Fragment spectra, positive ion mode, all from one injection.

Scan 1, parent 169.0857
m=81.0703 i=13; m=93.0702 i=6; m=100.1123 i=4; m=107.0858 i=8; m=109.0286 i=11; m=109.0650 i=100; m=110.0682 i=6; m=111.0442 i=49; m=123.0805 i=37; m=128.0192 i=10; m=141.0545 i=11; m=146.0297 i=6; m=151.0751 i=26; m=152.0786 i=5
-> Composition C9H13O3+; not identified further. RT = 1.9 min.
Assigned peaks: 151.0751: C9H11O2+ (loss of H2O); 141.0545: C7H9O3+ (loss of C2H4); 123.0805: C8H11O+ (loss of CH2O2); 111.0442: C6H7O2+ (loss of C3H6O); 109.0650: C7H9O+ (loss of C2H4O2); 109.0286: C6H5O2+ (loss of C3H8O); 107.0858: C8H11+ (loss of CH2O3); 93.0702: C7H9+ (loss of C2H4O3); 81.0703: C6H9+ (loss of C3H4O3)

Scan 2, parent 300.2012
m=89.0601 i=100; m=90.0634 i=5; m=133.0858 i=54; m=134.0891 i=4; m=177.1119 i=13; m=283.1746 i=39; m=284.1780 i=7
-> [M+NH4]+ of C12H26O7: Hexaethylene glycol, OCCOCCOCCOCCOCCOCCO. Likely class: Organooxygen compounds. RT = 1.9 min.
Assigned peaks: 283.1746: C12H27O7+ (loss of NH3); 133.0858: C6H13O3+; 89.0601: C4H9O2+
Possible structures for C12H26O7 [M+NH4]+ (probability): Hexaethylene glycol, OCCOCCOCCOCCOCCOCCO, p=0.94; not listed, p=0.06

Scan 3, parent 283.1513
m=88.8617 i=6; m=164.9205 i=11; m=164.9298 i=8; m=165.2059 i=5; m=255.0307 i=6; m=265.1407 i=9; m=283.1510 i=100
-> No annotation. RT = 1.6 min

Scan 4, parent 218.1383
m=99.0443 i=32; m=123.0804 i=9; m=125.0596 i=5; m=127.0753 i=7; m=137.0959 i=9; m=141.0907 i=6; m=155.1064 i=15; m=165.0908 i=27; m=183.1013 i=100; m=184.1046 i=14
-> Ion C10H20NO4+, likely [M+NH4]+ of C10H16O4; structure open. RT = 1.7 min.
Assigned peaks: 183.1013: C10H15O3+ (loss of H2O + NH3); 165.0908: C10H13O2+ (loss of 2 H2O + NH3); 155.1064: C9H15O2+ (loss of CH5NO2); 141.0907: C8H13O2+ (loss of C2H7NO2); 137.0959: C9H13O+ (loss of CH7NO3); 127.0753: C7H11O2+ (loss of C3H9NO2); 125.0596: C7H9O2+ (loss of C3H11NO2); 123.0804: C8H11O+ (loss of C2H9NO3); 99.0443: C5H7O2+
Possible structures for C10H16O4 [M+NH4]+ (probability): 6,9-dioxo-decanoic acid, CC(=O)CCC(=O)CCCCC(=O)O, p=0.18; not listed, p=0.82

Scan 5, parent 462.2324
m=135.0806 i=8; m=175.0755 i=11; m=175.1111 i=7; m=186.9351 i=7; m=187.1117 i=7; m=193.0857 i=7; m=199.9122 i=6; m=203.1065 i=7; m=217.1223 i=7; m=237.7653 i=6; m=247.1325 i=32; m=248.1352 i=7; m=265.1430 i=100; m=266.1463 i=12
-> Ion C21H36NO10+, likely [M+NH4]+ of C21H32O10; structure open. Likely class: Prenol lipids. RT = 1.9 min.
Assigned peaks: 265.1430: C15H21O4+; 247.1325: C15H19O3+; 217.1223: C14H17O2+; 203.1065: C13H15O2+; 193.0857: C11H13O3+; 187.1117: C13H15O+; 175.1111: C12H15O+; 175.0755: C11H11O2+; 135.0806: C9H11O+
Possible structures for C21H32O10 [M+NH4]+ (probability): dihydrophaseic acid 4-O-glucoside, CC(C=CC1(O)C2(C)COC1(C)CC(OC1OC(CO)C(O)C(O)C1O)C2)=CC(=O)O, p=0.42; CC1C2(OC3OC(CO)C(O)C(O)C3O)CC34CC(=O)OC3(CC(O)C4C)C1(C)CO2, p=0.11; not listed, p=0.47

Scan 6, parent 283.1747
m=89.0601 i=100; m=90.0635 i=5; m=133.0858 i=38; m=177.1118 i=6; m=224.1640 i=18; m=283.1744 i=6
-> Neutral formula C12H26O7 ([M+H]+); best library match Hexaethylene glycol, SMILES OCCOCCOCCOCCOCCOCCO. Compound class: Organic oxygen compounds / Organooxygen compounds. May be an in-source fragment of scan 2. RT = 1.9 min.
Assigned peaks: 283.1744: C12H27O7+ precursor; 177.1118: C8H17O4+; 133.0858: C6H13O3+; 89.0601: C4H9O2+

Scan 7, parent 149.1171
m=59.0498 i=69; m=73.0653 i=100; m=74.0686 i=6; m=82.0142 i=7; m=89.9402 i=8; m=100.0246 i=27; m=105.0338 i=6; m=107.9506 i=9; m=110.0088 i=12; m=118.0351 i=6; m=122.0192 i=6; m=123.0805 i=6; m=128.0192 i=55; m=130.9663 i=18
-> Ion C7H17O3+, likely [M+H]+ of C7H16O3; structure open. Likely class: Organooxygen compounds. RT = 1.8 min.
Assigned peaks: 73.0653: C4H9O+ (loss of C3H8O2); 59.0498: C3H7O+ (loss of C4H10O2)

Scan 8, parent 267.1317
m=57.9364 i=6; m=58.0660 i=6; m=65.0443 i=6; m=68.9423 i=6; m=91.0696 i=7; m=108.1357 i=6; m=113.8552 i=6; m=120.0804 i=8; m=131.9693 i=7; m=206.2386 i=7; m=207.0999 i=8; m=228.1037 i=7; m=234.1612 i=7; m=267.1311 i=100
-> Not annotated. RT = 1.6 min

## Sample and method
Organism or sample type: Homo sapiens
Instrument: Q Exactive
Study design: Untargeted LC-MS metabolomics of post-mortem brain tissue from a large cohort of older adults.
Sample metadata: material: brain tissue
Title: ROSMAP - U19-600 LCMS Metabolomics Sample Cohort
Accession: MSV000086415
